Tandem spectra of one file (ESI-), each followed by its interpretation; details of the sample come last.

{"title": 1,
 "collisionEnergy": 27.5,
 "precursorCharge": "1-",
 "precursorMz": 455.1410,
 "msms": {"455.141": [100, "C17H27O14- precursor"], "357.104": [4, "C12H21O12-"], "221.067": 2, "177.041": 2, "161.045": [2, "C6H9O5-"], "159.029": [2, "C6H7O5-"], "131.035": 2, "129.019": [8, "C5H5O4-"], "119.035": [4, "C4H7O4-"], "115.040": [21, "C5H7O3-"], "113.024": [6, "C5H5O3-"], "111.009": [6, "C5H3O3-"], "101.024": [12, "C4H5O3-"], "99.009": 2, "97.029": [8, "C5H5O2-"], "89.024": [11, "C3H5O3-"], "87.009": [10, "C3H3O3-"], "85.030": [5, "C4H5O2-"], "75.009": [51, "C2H3O3-"], "73.029": 2, "71.014": [11, "C3H3O2-"], "69.035": 2, "59.014": [18, "C2H3O2-"]}}
Annotation: The ion is C17H27O14-. (p = 0.95).

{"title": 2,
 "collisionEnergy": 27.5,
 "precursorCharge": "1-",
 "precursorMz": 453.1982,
 "msms": {"393.177": [100, "C17H29O10-"], "262.966": 11, "218.975": 3, "205.072": [15, "C8H13O6-"], "163.061": [39, "C6H11O5-"], "145.050": [3, "C6H9O4-"], "143.035": [17, "C6H7O4-"], "131.035": [13, "C5H7O4-"], "119.035": [18, "C4H7O4-"], "115.040": [9, "C5H7O3-"], "113.024": [9, "C5H5O3-"], "103.040": [18, "C4H7O3-"], "101.024": [42, "C4H5O3-"], "89.024": [44, "C3H5O3-"], "87.009": [4, "C3H3O3-"], "85.029": [10, "C4H5O2-"], "83.014": [4, "C4H3O2-"], "73.029": [20, "C3H5O2-"], "71.014": [26, "C3H3O2-"], "59.014": [89, "C2H3O2-"]}}
Annotation: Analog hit: 3-Hexenylvicianoside | CCC=CCCOC1OC(COC2OCC(O)C(O)C2O)C(O)C(O)C1O | [M+HCOO]- | delta +14.0157 | +CH2. 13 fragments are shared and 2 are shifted. So [M+HCOO]- of C18H32O10. Likely change: one more CH2 (methylated form or homolog). Treat the relationship as a lead only.

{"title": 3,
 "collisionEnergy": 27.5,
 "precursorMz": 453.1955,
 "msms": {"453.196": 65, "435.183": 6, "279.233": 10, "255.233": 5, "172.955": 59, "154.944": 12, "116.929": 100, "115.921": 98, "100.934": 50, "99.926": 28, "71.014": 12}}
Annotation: Not annotated.

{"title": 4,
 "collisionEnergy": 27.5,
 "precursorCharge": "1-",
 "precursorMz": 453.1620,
 "msms": {"173.046": [100, "C7H9O5-"], "155.035": [12, "C7H7O4-"], "143.035": [4, "C6H7O4-"], "137.024": [17, "C7H5O3-"], "111.045": [23, "C6H7O2-"], "110.985": 6, "99.045": [6, "C5H7O2-"], "99.009": [6, "C4H3O3-"], "93.035": [36, "C6H5O-"], "78.959": 3, "73.029": [19, "C3H5O2-"]}}
Annotation: Tentative composition C18H29O13-. (p = 0.51).

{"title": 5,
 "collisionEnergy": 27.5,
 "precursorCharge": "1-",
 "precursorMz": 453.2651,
 "msms": {"453.268": [21, "C28H37O5- precursor"], "409.275": [100, "C27H37O3-"], "394.250": [15, "C26H34O3-•"], "325.222": 3, "310.193": 4, "270.161": 4, "269.155": 4, "256.236": 11, "256.147": 3, "255.139": [10, "C17H19O2-"], "254.132": 5, "241.124": [5, "C16H17O2-"], "227.108": [5, "C15H15O2-"], "215.108": 4, "201.093": 4}}
Annotation: Likely formula C28H38O5 ([M-H]-, ion C28H37O5-). (p = 0.98).
Candidates for C28H38O5 [M-H]-, with the chance of each: C=C(CCCC1CCC2C3=C(C(=O)CC12C)C1(C)CCC(=O)C(C)C1CC3=O)C(C)C(=O)O, p=10%; C=C(CCC(C)C1CCC2C3=C(C(=O)CC21C)C1(C)CCC(=O)CC1CC3=O)C(C)C(=O)O (in silico), p=5%; C=C(CCC(C)C1CCC2C3=C(C(=O)CC21C)C1(C)CCC(=O)C(C)C1CC3=O)CC(=O)O (in silico), p=3%; COc1cc2c(c(C(=O)O)c1)OC(C)(CCC=C(C)CCCC(C)C(=O)CC=C(C)C)C=C2 (in silico), p=3%; none of these, p=79%

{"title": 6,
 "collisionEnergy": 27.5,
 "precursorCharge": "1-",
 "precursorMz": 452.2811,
 "msms": {"452.281": [100, "C28H38NO4- precursor"], "434.271": [5, "C28H36NO3-"], "416.314": 1, "416.264": 2, "408.294": 4, "406.272": 1, "368.223": [2, "C23H30NO3-"], "351.219": 1, "168.067": [10, "C8H10NO3-"], "155.059": 1, "140.072": [33, "C7H10NO2-"], "83.050": 1}}
Annotation: Tentative composition C28H38NO4-. (p = 0.87).

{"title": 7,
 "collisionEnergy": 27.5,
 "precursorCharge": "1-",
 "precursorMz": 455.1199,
 "msms": {"455.120": [24, "C20H23O12- precursor"], "343.103": [67, "C15H19O9-"], "181.051": [100, "C9H9O4-"], "163.040": [27, "C9H7O3-"], "135.045": [10, "C8H7O2-"], "119.050": [6, "C8H7O-"], "111.009": [68, "C5H3O3-"], "93.035": 3, "67.019": 4}}
Annotation: Tentative composition C20H23O12-. (p = 0.85).

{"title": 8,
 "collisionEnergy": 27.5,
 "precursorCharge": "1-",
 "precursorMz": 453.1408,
 "msms": {"453.140": [5, "C21H25O11- precursor"], "355.105": [6, "C16H19O9-"], "193.051": [100, "C10H9O4-"], "178.027": [50, "C9H6O4-•"], "149.061": [22, "C9H9O2-"], "137.025": 3, "134.037": [40, "C8H6O2-•"]}}
Annotation: Likely formula C21H26O11 ([M-H]-, ion C21H25O11-). (p = 0.92).

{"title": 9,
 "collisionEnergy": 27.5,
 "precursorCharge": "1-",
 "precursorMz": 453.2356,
 "msms": {"453.235": [100, "C20H37O11- precursor"], "291.182": [18, "C14H27O6-"], "193.050": 5, "175.040": 3, "161.046": [13, "C6H9O5-"], "159.030": [4, "C6H7O5-"], "145.029": 4, "143.035": [2, "C6H7O4-"], "113.024": [21, "C5H5O3-"], "101.024": [50, "C4H5O3-"], "99.009": [6, "C4H3O3-"], "95.014": [4, "C5H3O2-"], "89.024": [9, "C3H5O3-"], "87.009": 3, "85.030": [21, "C4H5O2-"], "83.014": [9, "C4H3O2-"], "73.029": [19, "C3H5O2-"], "71.014": [36, "C3H3O2-"], "59.014": [26, "C2H3O2-"], "57.035": [3, "C3H5O-"], "55.019": [2, "C3H3O-"]}}
Annotation: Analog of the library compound (CC(C)CCC(O)CCOC1OC(CO)C(O)C(O)C1OC1OC(CO)C(O)C(O)C1O); mass difference -15.9949, -O. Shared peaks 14, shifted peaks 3. Formula C20H38O11, [M-H]-. Most simply one oxygen fewer (a deoxy form), position undetermined. The link is tentative.

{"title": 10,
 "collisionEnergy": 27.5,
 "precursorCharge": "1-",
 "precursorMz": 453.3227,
 "msms": {"409.333": [100, "C25H45O4-"], "365.342": [13, "C24H45O2-"], "267.270": [5, "C18H35O-"], "143.035": 4, "99.045": [9, "C5H7O2-"], "97.066": [56, "C6H9O-"]}}
Annotation: Tentative composition C26H45O6-. (p = 0.81).

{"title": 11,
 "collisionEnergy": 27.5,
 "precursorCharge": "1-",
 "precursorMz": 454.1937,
 "msms": {"454.195": [15, "C18H32NO12- precursor"], "274.130": [100, "C12H20NO6-"], "256.119": [8, "C12H18NO5-"], "214.109": [12, "C10H16NO4-"], "202.109": [6, "C9H16NO4-"], "191.056": [19, "C7H11O6-"], "180.067": 3, "174.049": 10, "173.045": [17, "C7H9O5-"], "170.119": [31, "C9H16NO2-"], "164.108": [11, "C10H14NO-"], "152.108": [85, "C9H14NO-"], "133.014": [14, "C4H5O5-"], "130.087": [69, "C6H12NO2-"], "128.108": [10, "C7H14NO-"], "115.004": 4, "110.985": 6, "110.097": 3, "101.024": [15, "C4H5O3-"], "93.035": [6, "C6H5O-"], "85.030": [15, "C4H5O2-"], "84.046": 3, "73.029": [52, "C3H5O2-"], "71.014": [18, "C3H3O2-"]}}
Annotation: Tentative composition C18H32NO12-. (p = 0.58).

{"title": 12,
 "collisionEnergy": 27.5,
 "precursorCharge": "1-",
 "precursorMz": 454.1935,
 "msms": {"454.193": [13, "C18H32NO12- precursor"], "274.130": 4, "202.109": [12, "C9H16NO4-"], "191.056": [8, "C7H11O6-"], "180.066": [7, "C9H10NO3-"], "173.046": [6, "C7H9O5-"], "152.108": 4, "130.087": [100, "C6H12NO2-"], "110.985": 5, "101.024": [14, "C4H5O3-"], "78.959": 4, "73.029": [5, "C3H5O2-"], "71.014": [5, "C3H3O2-"]}}
Annotation: Tentative composition C18H32NO12-. (p = 0.81).

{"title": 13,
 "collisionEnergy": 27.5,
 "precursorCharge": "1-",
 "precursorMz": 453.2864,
 "msms": {"453.287": [100, "C25H41O7- precursor"], "409.276": 21, "381.279": 7, "340.205": 4, "279.233": [11, "C18H31O2-"], "191.056": [16, "C7H11O6-"], "173.046": [24, "C7H9O5-"], "135.046": [4, "C8H7O2-"], "111.045": [15, "C6H7O2-"], "93.034": [75, "C6H5O-"], "87.009": [17, "C3H3O3-"], "67.019": [8, "C4H3O-"], "60.993": 2}}
Annotation: Likely formula C25H42O7 ([M-H]-, ion C25H41O7-). (p = 0.95).

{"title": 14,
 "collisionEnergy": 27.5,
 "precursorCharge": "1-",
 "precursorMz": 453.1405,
 "msms": {"179.071": [10, "C10H11O3-"], "164.048": 4, "161.061": 4, "146.037": 5, "111.009": [100, "C5H3O3-"], "67.019": [5, "C4H3O-"]}}
Annotation: Tentative composition C21H25O11-. (p = 0.89).

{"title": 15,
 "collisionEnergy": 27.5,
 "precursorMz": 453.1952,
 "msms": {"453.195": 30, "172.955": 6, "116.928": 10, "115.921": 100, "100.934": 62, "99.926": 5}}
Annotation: Unknown.

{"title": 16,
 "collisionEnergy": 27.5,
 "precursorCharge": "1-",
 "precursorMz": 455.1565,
 "msms": {"455.157": [76, "C21H27O11- precursor"], "193.051": [90, "C10H9O4-"], "175.040": [26, "C10H7O3-"], "160.016": 13, "149.061": [18, "C9H9O2-"], "148.053": 3, "134.037": [100, "C8H6O2-•"], "117.035": [6, "C8H5O-"]}}
Annotation: Likely formula C21H28O11 ([M-H]-, ion C21H27O11-). (p = 0.98).

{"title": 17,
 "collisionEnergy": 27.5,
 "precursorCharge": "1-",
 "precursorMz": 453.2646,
 "msms": {"453.266": [100, "C28H37O5- precursor"], "409.275": [98, "C27H37O3-"], "381.281": [45, "C26H37O2-"], "340.204": [13, "C22H28O3-•"], "339.231": 8, "312.209": 5, "295.229": [24, "C18H31O3-"], "277.218": [5, "C18H29O2-"], "270.163": [19, "C18H22O2-•"], "270.130": 4, "269.078": 4, "258.165": 5, "257.154": [5, "C17H21O2-"], "257.118": [5, "C16H17O3-"], "246.143": 3, "245.118": [27, "C15H17O3-"], "244.147": 4, "242.130": 5, "223.283": 4, "217.123": [50, "C14H17O2-"], "217.089": 4, "216.081": 4, "202.100": [13, "C13H14O2-•"], "202.061": 4, "200.084": 6, "195.138": [4, "C12H19O2-"], "189.092": [13, "C12H13O2-"], "188.084": [14, "C12H12O2-•"], "187.077": [7, "C12H11O2-"], "173.061": [6, "C11H9O2-"], "147.046": 4, "146.037": 6, "135.045": [21, "C8H7O2-"]}}
Annotation: Likely formula C28H38O5 ([M-H]-, ion C28H37O5-). (p = 0.98).

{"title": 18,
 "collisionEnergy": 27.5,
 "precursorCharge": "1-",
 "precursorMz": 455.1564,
 "msms": {"455.157": [98, "C21H27O11- precursor"], "193.051": [22, "C10H9O4-"], "175.040": [100, "C10H7O3-"], "160.017": 56, "149.060": [5, "C9H9O2-"], "134.037": [18, "C8H6O2-•"], "113.024": [4, "C5H5O3-"], "99.045": [4, "C5H7O2-"], "71.014": 4}}
Annotation: Likely formula C21H28O11 ([M-H]-, ion C21H27O11-). (p = 0.97).

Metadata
Species named by the depositors: Coptis chinensis
Mass spectrometer: Q Exactive
Dataset: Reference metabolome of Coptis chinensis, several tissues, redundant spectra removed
